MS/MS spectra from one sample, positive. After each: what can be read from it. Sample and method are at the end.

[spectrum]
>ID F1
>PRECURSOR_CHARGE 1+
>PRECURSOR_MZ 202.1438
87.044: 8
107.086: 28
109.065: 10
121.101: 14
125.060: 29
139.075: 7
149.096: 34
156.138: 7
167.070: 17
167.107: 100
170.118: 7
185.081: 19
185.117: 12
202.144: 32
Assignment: Composition C10H20NO3+; not identified further. Observed at 1.2 min.
Peaks: 87.044 C4H7O2+; 107.086 C8H11+; 109.065 C7H9O+; 156.138 C9H18NO+; 170.118 C9H16NO2+; 185.117 C10H17O3+; 202.144 precursor

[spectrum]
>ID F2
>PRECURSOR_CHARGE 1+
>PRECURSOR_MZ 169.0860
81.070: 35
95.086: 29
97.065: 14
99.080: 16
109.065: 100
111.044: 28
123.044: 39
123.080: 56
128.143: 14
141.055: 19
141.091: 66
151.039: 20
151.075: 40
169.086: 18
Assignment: Composition C9H13O3+; not identified further. Observed at 1.7 min.
Peaks: 81.070 C6H9+; 95.086 C7H11+; 97.065 C6H9O+; 99.080 C6H11O+; 109.065 C7H9O+; 111.044 C6H7O2+; 123.044 C7H7O2+; 141.055 C7H9O3+; 141.091 C8H13O2+; 151.075 C9H11O2+; 169.086 precursor

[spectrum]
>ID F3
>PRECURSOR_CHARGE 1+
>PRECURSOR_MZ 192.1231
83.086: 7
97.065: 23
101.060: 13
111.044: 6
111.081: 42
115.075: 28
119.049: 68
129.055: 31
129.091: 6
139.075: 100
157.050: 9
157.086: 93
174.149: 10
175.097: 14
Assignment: Ion C8H18NO4+, likely [M+NH4]+ of C8H14O4; structure open. Observed at 1.3 min.
Peaks: 83.086 C6H11+; 97.065 C6H9O+; 101.060 C5H9O2+; 111.044 C6H7O2+; 111.081 C7H11O+; 115.075 C6H11O2+; 129.055 C6H9O3+; 129.091 C7H13O2+; 157.086 C8H13O3+; 175.097 C8H15O4+

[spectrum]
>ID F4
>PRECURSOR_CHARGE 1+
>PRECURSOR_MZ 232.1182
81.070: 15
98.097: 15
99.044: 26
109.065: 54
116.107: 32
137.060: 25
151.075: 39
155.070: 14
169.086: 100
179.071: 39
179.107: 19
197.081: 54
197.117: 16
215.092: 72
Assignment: Composition C10H18NO5+; not identified further. Observed at 1.4 min.
Peaks: 81.070 C6H9+; 99.044 C5H7O2+; 109.065 C7H9O+; 137.060 C8H9O2+; 151.075 C9H11O2+; 155.070 C8H11O3+; 169.086 C9H13O3+; 179.071 C10H11O3+; 197.081 C10H13O4+; 215.092 C10H15O5+

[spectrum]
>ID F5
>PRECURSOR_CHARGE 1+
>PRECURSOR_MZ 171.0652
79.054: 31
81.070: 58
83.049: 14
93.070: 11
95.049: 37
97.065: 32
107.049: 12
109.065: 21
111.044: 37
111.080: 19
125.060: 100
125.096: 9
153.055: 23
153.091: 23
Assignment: Composition C8H11O4+; not identified further. Observed at 1.5 min.
Peaks: 79.054 C6H7+; 81.070 C6H9+; 83.049 C5H7O+; 93.070 C7H9+; 95.049 C6H7O+; 97.065 C6H9O+; 107.049 C7H7O+; 109.065 C7H9O+; 111.044 C6H7O2+; 153.055 C8H9O3+

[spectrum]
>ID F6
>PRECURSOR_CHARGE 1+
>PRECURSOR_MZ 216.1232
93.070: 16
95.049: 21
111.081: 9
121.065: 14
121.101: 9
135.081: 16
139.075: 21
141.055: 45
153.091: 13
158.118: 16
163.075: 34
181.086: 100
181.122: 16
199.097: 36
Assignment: Ion C10H18NO4+, likely [M+NH4]+ of C10H14O4; structure open. Observed at 1.3 min.
Peaks: 93.070 C7H9+; 95.049 C6H7O+; 111.081 C7H11O+; 141.055 C7H9O3+; 158.118 C8H16NO2+; 163.075 C10H11O2+; 181.086 C10H13O3+; 199.097 C10H15O4+

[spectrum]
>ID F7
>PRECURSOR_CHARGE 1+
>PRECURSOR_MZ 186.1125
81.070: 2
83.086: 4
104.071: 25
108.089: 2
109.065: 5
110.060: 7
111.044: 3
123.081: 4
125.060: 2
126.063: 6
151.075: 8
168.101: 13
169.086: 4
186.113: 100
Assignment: Composition C9H16NO3+; not identified further. Observed at 1.7 min.
Peaks: 81.070 C6H9+; 83.086 C6H11+; 104.071 C4H10NO2+; 109.065 C7H9O+; 110.060 C6H8NO+; 111.044 C6H7O2+; 151.075 C9H11O2+; 169.086 C9H13O3+; 186.113 precursor

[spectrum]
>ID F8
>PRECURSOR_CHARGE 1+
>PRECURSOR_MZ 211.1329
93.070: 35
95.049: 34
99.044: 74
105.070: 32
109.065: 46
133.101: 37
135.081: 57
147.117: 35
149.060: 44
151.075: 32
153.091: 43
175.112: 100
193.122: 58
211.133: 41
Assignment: Composition C12H19O3+; not identified further. Observed at 1.3 min.
Peaks: 93.070 C7H9+; 95.049 C6H7O+; 99.044 C5H7O2+; 105.070 C8H9+; 109.065 C7H9O+; 147.117 C11H15+; 149.060 C9H9O2+; 151.075 C9H11O2+; 175.112 C12H15O+; 193.122 C12H17O2+; 211.133 precursor

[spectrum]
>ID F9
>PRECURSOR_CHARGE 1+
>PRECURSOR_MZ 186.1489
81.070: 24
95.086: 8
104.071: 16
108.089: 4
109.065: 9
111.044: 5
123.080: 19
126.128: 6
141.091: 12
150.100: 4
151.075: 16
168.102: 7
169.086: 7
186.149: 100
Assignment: Composition C10H20NO2+; not identified further. Observed at 1.3 min.
Peaks: 81.070 C6H9+; 95.086 C7H11+; 104.071 C4H10NO2+; 109.065 C7H9O+; 126.128 C8H16N+; 141.091 C8H13O2+; 186.149 precursor

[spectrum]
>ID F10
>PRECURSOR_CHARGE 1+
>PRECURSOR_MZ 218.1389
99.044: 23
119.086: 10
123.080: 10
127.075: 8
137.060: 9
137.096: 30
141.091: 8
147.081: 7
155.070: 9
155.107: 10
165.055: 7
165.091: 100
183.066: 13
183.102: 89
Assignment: Ion C10H20NO4+, likely [M+NH4]+ of C10H16O4; structure open. Observed at 1.3 min.
Peaks: 99.044 C5H7O2+; 119.086 C9H11+; 137.060 C8H9O2+; 141.091 C8H13O2+; 147.081 C10H11O+; 155.070 C8H11O3+; 155.107 C9H15O2+; 183.102 C10H15O3+

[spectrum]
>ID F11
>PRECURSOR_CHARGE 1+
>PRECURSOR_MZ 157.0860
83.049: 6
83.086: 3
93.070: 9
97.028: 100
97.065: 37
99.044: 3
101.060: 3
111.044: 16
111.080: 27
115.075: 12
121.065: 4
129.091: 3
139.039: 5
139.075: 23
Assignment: Composition C8H13O3+; not identified further. Observed at 1.5 min.
Peaks: 83.049 C5H7O+; 93.070 C7H9+; 97.028 C5H5O2+; 97.065 C6H9O+; 111.044 C6H7O2+; 111.080 C7H11O+; 115.075 C6H11O2+

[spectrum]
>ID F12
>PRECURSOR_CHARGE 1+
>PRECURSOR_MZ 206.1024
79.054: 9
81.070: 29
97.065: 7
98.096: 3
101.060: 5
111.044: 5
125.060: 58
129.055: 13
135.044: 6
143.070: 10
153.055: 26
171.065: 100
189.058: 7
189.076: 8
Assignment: Ion C8H16NO5+, likely [M+NH4]+ of C8H12O5; structure open. Observed at 1.3 min.
Peaks: 79.054 C6H7+; 81.070 C6H9+; 97.065 C6H9O+; 101.060 C5H9O2+; 111.044 C6H7O2+; 129.055 C6H9O3+; 135.044 C8H7O2+; 143.070 C7H11O3+; 153.055 C8H9O3+; 171.065 C8H11O4+; 189.076 C8H13O5+

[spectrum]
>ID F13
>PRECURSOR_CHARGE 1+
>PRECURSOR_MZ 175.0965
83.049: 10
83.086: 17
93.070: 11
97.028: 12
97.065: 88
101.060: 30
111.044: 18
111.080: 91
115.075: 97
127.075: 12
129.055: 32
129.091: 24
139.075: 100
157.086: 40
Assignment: Ion C8H15O4+, likely [M+H]+ of C8H14O4; structure open. Observed at 1.3 min.
Peaks: 83.049 C5H7O+; 83.086 C6H11+; 93.070 C7H9+; 97.028 C5H5O2+; 97.065 C6H9O+; 101.060 C5H9O2+; 111.044 C6H7O2+; 111.080 C7H11O+; 115.075 C6H11O2+; 129.055 C6H9O3+; 129.091 C7H13O2+; 157.086 C8H13O3+

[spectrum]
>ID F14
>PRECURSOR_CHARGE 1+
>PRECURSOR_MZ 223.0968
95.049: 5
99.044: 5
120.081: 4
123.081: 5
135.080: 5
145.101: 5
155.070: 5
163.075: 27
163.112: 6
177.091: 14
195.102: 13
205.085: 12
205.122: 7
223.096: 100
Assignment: Precursor ion composition C12H15O4+; no structure assigned. Observed at 1.4 min.
Peaks: 95.049 C6H7O+; 99.044 C5H7O2+; 155.070 C8H11O3+; 163.075 C10H11O2+; 177.091 C11H13O2+; 195.102 C11H15O3+; 205.085 C12H13O3+; 223.096 precursor

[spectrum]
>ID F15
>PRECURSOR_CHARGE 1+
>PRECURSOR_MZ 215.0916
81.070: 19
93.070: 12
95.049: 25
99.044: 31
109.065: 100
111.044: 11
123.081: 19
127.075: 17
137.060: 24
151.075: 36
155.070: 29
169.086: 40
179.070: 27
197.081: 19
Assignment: Composition C10H15O5+; not identified further. Observed at 1.7 min.
Peaks: 81.070 C6H9+; 93.070 C7H9+; 95.049 C6H7O+; 99.044 C5H7O2+; 109.065 C7H9O+; 111.044 C6H7O2+; 137.060 C8H9O2+; 151.075 C9H11O2+; 155.070 C8H11O3+; 169.086 C9H13O3+; 179.070 C10H11O3+; 197.081 C10H13O4+

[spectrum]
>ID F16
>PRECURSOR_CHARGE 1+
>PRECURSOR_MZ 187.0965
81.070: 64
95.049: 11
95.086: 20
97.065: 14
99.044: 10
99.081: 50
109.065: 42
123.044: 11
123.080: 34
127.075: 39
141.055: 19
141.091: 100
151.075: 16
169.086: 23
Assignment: Composition C9H15O4+; not identified further. Observed at 1.6 min.
Peaks: 81.070 C6H9+; 95.049 C6H7O+; 95.086 C7H11+; 97.065 C6H9O+; 99.044 C5H7O2+; 99.081 C6H11O+; 109.065 C7H9O+; 123.044 C7H7O2+; 141.055 C7H9O3+; 141.091 C8H13O2+; 151.075 C9H11O2+; 169.086 C9H13O3+

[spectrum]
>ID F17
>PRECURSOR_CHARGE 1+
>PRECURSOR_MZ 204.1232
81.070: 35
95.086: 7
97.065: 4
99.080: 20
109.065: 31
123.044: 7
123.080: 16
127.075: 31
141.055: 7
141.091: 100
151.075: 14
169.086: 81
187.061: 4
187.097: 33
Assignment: Composition C9H18NO4+; not identified further. Observed at 1.6 min.
Peaks: 81.070 C6H9+; 95.086 C7H11+; 99.080 C6H11O+; 109.065 C7H9O+; 123.044 C7H7O2+; 141.055 C7H9O3+; 141.091 C8H13O2+; 151.075 C9H11O2+; 169.086 C9H13O3+; 187.097 C9H15O4+

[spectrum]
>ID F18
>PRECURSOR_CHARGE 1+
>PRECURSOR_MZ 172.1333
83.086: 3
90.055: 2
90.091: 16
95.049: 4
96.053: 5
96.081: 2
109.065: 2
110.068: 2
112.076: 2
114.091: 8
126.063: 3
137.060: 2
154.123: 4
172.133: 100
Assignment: Composition C9H18NO2+; not identified further. Observed at 1.5 min.
Peaks: 83.086 C6H11+; 90.055 C3H8NO2+; 90.091 C4H12NO+; 95.049 C6H7O+; 96.081 C6H10N+; 109.065 C7H9O+; 112.076 C6H10NO+; 114.091 C6H12NO+; 154.123 C9H16NO+; 172.133 precursor

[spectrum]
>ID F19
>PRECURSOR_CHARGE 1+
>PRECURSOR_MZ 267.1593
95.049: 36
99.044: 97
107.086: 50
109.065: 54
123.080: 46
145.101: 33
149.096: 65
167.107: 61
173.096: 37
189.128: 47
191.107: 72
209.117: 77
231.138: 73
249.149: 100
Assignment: Composition C15H23O4+; not identified further. Observed at 1.2 min.
Peaks: 95.049 C6H7O+; 99.044 C5H7O2+; 107.086 C8H11+; 109.065 C7H9O+; 173.096 C12H13O+; 189.128 C13H17O+; 191.107 C12H15O2+; 209.117 C12H17O3+; 231.138 C15H19O2+; 249.149 C15H21O3+

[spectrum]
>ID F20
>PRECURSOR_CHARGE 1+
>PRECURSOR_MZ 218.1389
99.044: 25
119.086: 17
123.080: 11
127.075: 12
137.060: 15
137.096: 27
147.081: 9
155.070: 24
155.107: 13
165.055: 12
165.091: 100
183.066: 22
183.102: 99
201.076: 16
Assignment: Ion C10H20NO4+, likely [M+NH4]+ of C10H16O4; structure open. Observed at 1.8 min.
Peaks: 99.044 C5H7O2+; 119.086 C9H11+; 137.060 C8H9O2+; 147.081 C10H11O+; 155.070 C8H11O3+; 155.107 C9H15O2+; 183.102 C10H15O3+

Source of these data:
Source given for the study: environmental samples
Acquired on: Q Exactive
Study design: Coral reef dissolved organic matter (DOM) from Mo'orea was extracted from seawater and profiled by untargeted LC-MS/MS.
Method: Q Exactive LC-MS/MS, PPL extract
Material: seawater DOM (PPL extract)
Setting: coral reef, Mo'orea
Study: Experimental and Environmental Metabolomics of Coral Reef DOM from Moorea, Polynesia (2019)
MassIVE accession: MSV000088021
